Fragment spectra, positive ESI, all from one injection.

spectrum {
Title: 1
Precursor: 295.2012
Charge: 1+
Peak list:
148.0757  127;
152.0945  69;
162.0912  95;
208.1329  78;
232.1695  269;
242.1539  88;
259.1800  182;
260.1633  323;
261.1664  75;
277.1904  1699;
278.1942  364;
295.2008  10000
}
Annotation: Level 4: C16H26N2O3 | [M+H]+. Retention time: 151 s.
Peak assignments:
295.2008 C16H27N2O3+ (precursor)
277.1904 C16H25N2O2+
260.1633 C16H22NO2+
259.1800 C16H23N2O+
242.1539 C16H20NO+
232.1695 C15H22NO+
208.1329 C12H18NO2+
162.0912 C10H12NO+
148.0757 C9H10NO+

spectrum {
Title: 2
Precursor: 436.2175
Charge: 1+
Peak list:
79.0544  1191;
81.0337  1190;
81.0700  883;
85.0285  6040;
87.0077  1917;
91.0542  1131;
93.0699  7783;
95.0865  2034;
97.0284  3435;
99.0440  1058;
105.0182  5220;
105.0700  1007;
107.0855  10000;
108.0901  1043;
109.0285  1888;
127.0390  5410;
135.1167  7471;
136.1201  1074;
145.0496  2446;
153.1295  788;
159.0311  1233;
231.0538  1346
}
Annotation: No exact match. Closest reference: 2-(hydroxymethyl)-6-[4-(hydroxymethyl)-1-propan-2-ylcyclohex-3-en-1-yl]oxyoxane-3,4,5-triol, CC(C)C1(OC2OC(CO)C(O)C(O)C2O)CC=C(CO)CC1 ([M+NH4]+ 350.2173), shifted by +86.0004 (+C3H2O3). 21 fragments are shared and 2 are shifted. That gives C19H30O10 ([M+NH4]+). The formula is firmer than the structure. Retention time: 152 s.
Peak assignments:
231.0538 C12H9NO4+•
145.0496 C6H9O4+
135.1167 C10H15+
127.0390 C6H7O3+
107.0855 C8H11+
105.0700 C8H9+
97.0284 C5H5O2+
95.0865 C7H11+
93.0699 C7H9+
91.0542 C7H7+
85.0285 C4H5O2+
81.0700 C6H9+
81.0337 C5H5O+
79.0544 C6H7+

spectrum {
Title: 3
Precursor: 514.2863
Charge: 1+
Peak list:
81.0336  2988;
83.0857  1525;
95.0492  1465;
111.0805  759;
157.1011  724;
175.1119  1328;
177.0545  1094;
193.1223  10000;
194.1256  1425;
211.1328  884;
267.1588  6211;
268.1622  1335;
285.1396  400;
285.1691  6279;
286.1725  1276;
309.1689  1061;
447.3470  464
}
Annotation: C22H44NO12+; most likely C22H40O12 as [M+NH4]+. No structure assigned. Retention time: 153 s.
Peak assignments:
267.1588 C15H23O4+
211.1328 C12H19O3+
193.1223 C12H17O2+
177.0545 C10H9O3+
175.1119 C12H15O+
157.1011 C12H13+
111.0805 C7H11O+
95.0492 C6H7O+
83.0857 C6H11+
81.0336 C5H5O+

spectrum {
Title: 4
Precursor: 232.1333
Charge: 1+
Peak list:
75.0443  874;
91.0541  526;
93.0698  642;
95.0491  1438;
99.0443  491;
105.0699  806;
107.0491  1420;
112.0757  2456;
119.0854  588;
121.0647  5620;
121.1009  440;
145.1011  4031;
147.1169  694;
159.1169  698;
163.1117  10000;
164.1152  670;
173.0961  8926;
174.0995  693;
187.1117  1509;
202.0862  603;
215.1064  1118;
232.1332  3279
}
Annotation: Ion formula C14H18NO2+; adduct and structure open. Retention time: 156 s.
Peak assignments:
232.1332 C14H18NO2+ (precursor)
215.1064 C14H15O2+
202.0862 C12H12NO2+
187.1117 C13H15O+
173.0961 C12H13O+
163.1117 C11H15O+
159.1169 C12H15+
147.1169 C11H15+
145.1011 C11H13+
121.0647 C8H9O+
119.0854 C9H11+
112.0757 C6H10NO+
107.0491 C7H7O+
105.0699 C8H9+
99.0443 C5H7O2+
95.0491 C6H7O+
93.0698 C7H9+
91.0541 C7H7+
75.0443 C3H7O2+

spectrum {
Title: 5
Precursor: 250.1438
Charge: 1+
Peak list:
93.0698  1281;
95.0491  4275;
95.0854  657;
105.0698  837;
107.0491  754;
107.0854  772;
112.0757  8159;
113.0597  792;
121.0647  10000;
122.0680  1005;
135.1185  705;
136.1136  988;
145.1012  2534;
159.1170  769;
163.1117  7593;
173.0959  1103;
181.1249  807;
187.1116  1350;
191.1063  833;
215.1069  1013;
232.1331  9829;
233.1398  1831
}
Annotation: Ion formula C14H20NO3+; adduct and structure open. Retention time: 156 s.
Peak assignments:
233.1398 C14H19NO2+•
232.1331 C14H18NO2+
215.1069 C14H15O2+
191.1063 C12H15O2+
187.1116 C13H15O+
173.0959 C12H13O+
163.1117 C11H15O+
159.1170 C12H15+
145.1012 C11H13+
121.0647 C8H9O+
113.0597 C6H9O2+
112.0757 C6H10NO+
107.0854 C8H11+
107.0491 C7H7O+
105.0698 C8H9+
95.0854 C7H11+
95.0491 C6H7O+
93.0698 C7H9+

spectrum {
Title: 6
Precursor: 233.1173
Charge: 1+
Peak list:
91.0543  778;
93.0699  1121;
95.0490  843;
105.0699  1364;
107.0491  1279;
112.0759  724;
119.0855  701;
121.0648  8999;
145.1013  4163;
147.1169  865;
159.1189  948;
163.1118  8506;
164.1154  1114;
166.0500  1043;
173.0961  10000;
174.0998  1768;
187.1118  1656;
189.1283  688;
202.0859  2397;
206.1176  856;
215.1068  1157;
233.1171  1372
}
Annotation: Ion formula C14H17O3+; adduct and structure open. Retention time: 157 s.
Peak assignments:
233.1171 C14H17O3+ (precursor)
215.1068 C14H15O2+
189.1283 C13H17O+
187.1118 C13H15O+
173.0961 C12H13O+
163.1118 C11H15O+
147.1169 C11H15+
145.1013 C11H13+
121.0648 C8H9O+
119.0855 C9H11+
107.0491 C7H7O+
105.0699 C8H9+
95.0490 C6H7O+
93.0699 C7H9+
91.0543 C7H7+

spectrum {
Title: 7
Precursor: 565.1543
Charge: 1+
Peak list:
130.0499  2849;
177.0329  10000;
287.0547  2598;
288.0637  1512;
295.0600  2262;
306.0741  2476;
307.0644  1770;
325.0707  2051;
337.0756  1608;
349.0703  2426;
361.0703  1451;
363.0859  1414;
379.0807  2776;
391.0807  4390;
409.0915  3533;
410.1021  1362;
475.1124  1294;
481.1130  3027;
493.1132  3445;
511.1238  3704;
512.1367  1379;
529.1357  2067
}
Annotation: [M+H]+ of C26H28O14: O=c1cc(-c2ccc(O)cc2)oc2c(C3OC(CO)C(O)C(O)C3O)c(O)c(C3OC(CO)C(O)C3O)c(O)c12, or an isomer much like it. Retention time: 158 s.
Peak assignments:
529.1357 C26H25O12+
511.1238 C26H23O11+
493.1132 C26H21O10+
481.1130 C25H21O10+
410.1021 C22H18O8+•
337.0756 C12H17O11+
325.0707 C18H13O6+
307.0644 C11H15O10+
306.0741 C15H14O7+•
295.0600 C17H11O5+
288.0637 C15H12O6+•
287.0547 C15H11O6+
Ranked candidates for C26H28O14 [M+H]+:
Schaftoside, O=c1cc(-c2ccc(O)cc2)oc2c(C3OCC(O)C(O)C3O)c(O)c(C3OC(CO)C(O)C(O)C3O)c(O)c12: 0.09
Isoschaftoside, O=c1cc(-c2ccc(O)cc2)oc2c(C3OC(CO)C(O)C(O)C3O)c(O)c(C3OCC(O)C(O)C3O)c(O)c12: 0.08
O=c1cc(-c2ccc(O)cc2)oc2c(C3OC(CO)C(O)C(O)C3O)c(O)c(C3OC(CO)C(O)C3O)c(O)c12: 0.04
not listed: 0.79

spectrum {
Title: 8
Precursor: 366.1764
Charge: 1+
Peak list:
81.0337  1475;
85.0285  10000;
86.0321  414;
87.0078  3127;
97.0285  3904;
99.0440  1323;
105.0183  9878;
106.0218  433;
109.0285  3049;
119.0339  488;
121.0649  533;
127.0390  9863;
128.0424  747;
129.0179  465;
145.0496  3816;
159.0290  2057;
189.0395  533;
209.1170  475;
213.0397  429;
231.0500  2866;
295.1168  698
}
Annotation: C15H28NO9+; most likely C15H24O9 as [M+NH4]+. No structure assigned. Retention time: 162 s.
Peak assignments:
295.1168 C15H19O6+
209.1170 C12H17O3+
189.0395 C7H9O6+
159.0290 C6H7O5+
145.0496 C6H9O4+
129.0179 C5H5O4+
127.0390 C6H7O3+
121.0649 C8H9O+
119.0339 C4H7O4+
109.0285 C6H5O2+
105.0183 C3H5O4+
99.0440 C5H7O2+
97.0285 C5H5O2+
87.0078 C3H3O3+
85.0285 C4H5O2+
81.0337 C5H5O+
Ranked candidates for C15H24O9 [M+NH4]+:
CCC=CCCOC1OC(COC(=O)CC(=O)O)C(O)C(O)C1O: 0.43
not listed: 0.57

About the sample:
Source: Zea mays with Bacillus subtilis
Mass spectrometer: Q-Exactive
Preparation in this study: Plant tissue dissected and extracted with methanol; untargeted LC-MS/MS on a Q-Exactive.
Material: corn plant tissue
Extract: methanol
Treatment: Bacillus subtilis inoculation
Study: Corn-Bacillus Interaction V
